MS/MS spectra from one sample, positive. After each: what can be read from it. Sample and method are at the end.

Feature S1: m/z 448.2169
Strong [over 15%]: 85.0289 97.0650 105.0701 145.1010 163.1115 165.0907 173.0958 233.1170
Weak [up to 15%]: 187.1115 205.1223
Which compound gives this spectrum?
C20H34NO10+; most likely C20H30O10 as [M+NH4]+. No structure assigned. Energy setting: 27.5.
Ranked candidates for C20H30O10 [M+NH4]+: CC(C=CC(=O)O)=CC=CCC(OC1OC(CO)C(O)C(O)C1O)C(C)CC(=O)O, p=12% | none of these, p=88%
Peak formulas, by exact mass: 233.1170 C14H17O3+ | 205.1223 C13H17O2+ | 187.1115 C13H15O+ | 173.0958 C12H13O+ | 165.0907 C10H13O2+ | 163.1115 C11H15O+ | 145.1010 C11H13+ | 105.0701 C8H9+ | 97.0650 C6H9O+ | 85.0289 C4H5O2+

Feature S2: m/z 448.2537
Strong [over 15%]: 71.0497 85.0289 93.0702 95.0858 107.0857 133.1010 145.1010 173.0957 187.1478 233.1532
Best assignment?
Level 3: related to the [M+NH4]+ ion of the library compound, CC(=O)CCC1=C(C)C(OC2OC(CO)C(O)C(O)C2O)C(O)CC1(C)C, with +C2H2O (+42.0106 Da). So [M+NH4]+ of C21H34O9. The link is tentative. Energy setting: 27.5.
Peak formulas, by exact mass: 233.1532 C15H21O2+ | 173.0957 C12H13O+ | 145.1010 C11H13+ | 133.1010 C10H13+ | 107.0857 C8H11+ | 95.0858 C7H11+ | 93.0702 C7H9+ | 85.0289 C4H5O2+ | 71.0497 C4H7O+

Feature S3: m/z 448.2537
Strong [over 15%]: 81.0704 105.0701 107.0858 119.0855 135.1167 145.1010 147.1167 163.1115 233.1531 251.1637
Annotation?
C21H38NO9+; most likely C21H34O9 as [M+NH4]+. No structure assigned. Energy setting: 27.5.
Peak formulas, by exact mass: 251.1637 C15H23O3+ (C6H15NO6 lost) | 233.1531 C15H21O2+ | 163.1115 C11H15O+ | 147.1167 C11H15+ | 145.1010 C11H13+ | 135.1167 C10H15+ | 119.0855 C9H11+ | 107.0858 C8H11+ | 105.0701 C8H9+ | 81.0704 C6H9+

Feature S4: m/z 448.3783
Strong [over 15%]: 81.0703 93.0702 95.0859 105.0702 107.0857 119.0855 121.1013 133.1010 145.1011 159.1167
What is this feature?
C28H50NO3+; most likely C28H46O3 as [M+NH4]+. No structure assigned. Energy setting: 27.5.
Peak formulas, by exact mass: 159.1167 C12H15+ | 145.1011 C11H13+ | 133.1010 C10H13+ | 121.1013 C9H13+ | 119.0855 C9H11+ | 107.0857 C8H11+ | 105.0702 C8H9+ | 95.0859 C7H11+ | 93.0702 C7H9+ | 81.0703 C6H9+

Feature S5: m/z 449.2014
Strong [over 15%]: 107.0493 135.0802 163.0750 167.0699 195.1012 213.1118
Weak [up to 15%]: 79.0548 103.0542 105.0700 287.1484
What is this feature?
C20H33O11+; most likely C20H32O11 as [M+H]+. No structure assigned. Energy setting: 27.5.
Peak formulas, by exact mass: 287.1484 C14H23O6+ (C6H10O5 lost) | 213.1118 C11H17O4+ | 195.1012 C11H15O3+ | 167.0699 C9H11O3+ | 163.0750 C10H11O2+ | 135.0802 C9H11O+ | 107.0493 C7H7O+ | 105.0700 C8H9+ | 103.0542 C8H7+ | 79.0548 C6H7+

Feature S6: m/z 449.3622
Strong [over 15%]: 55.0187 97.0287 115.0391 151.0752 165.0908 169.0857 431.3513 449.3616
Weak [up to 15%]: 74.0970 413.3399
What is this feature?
Formula only (level 4): ion C28H49O4+; adduct uncertain. Energy setting: 27.5.
Peak formulas, by exact mass: 449.3616 C28H49O4+ precursor | 431.3513 C28H47O3+ (H2O lost) | 413.3399 C28H45O2+ (2 H2O lost) | 169.0857 C9H13O3+ | 165.0908 C10H13O2+ | 151.0752 C9H11O2+ | 115.0391 C5H7O3+ | 97.0287 C5H5O2+ | 55.0187 C3H3O+

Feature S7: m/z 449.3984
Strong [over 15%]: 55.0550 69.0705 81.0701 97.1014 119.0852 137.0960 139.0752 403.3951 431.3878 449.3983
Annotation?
Composition C29H53O3+; not identified further. Energy setting: 27.5.
Peak formulas, by exact mass: 449.3983 C29H53O3+ precursor | 431.3878 C29H51O2+ (H2O lost) | 403.3951 C28H51O+ (CH2O2 lost) | 139.0752 C8H11O2+ | 137.0960 C9H13O+ | 119.0852 C9H11+ | 97.1014 C7H13+ | 81.0701 C6H9+ | 69.0705 C5H9+ | 55.0550 C4H7+

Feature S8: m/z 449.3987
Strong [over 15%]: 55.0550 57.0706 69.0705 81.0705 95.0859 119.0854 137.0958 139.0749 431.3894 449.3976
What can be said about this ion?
Composition C29H53O3+; not identified further. Energy setting: 27.5.
Peak formulas, by exact mass: 449.3976 C29H53O3+ precursor | 431.3894 C29H51O2+ (H2O lost) | 139.0749 C8H11O2+ | 137.0958 C9H13O+ | 119.0854 C9H11+ | 95.0859 C7H11+ | 81.0705 C6H9+ | 69.0705 C5H9+ | 57.0706 C4H9+ | 55.0550 C4H7+

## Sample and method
Study organism: Cercis glabra
Mass spectrometer: Q Exactive
Study: Reference metabolome of Cercis glabra, several tissues, redundant spectra removed
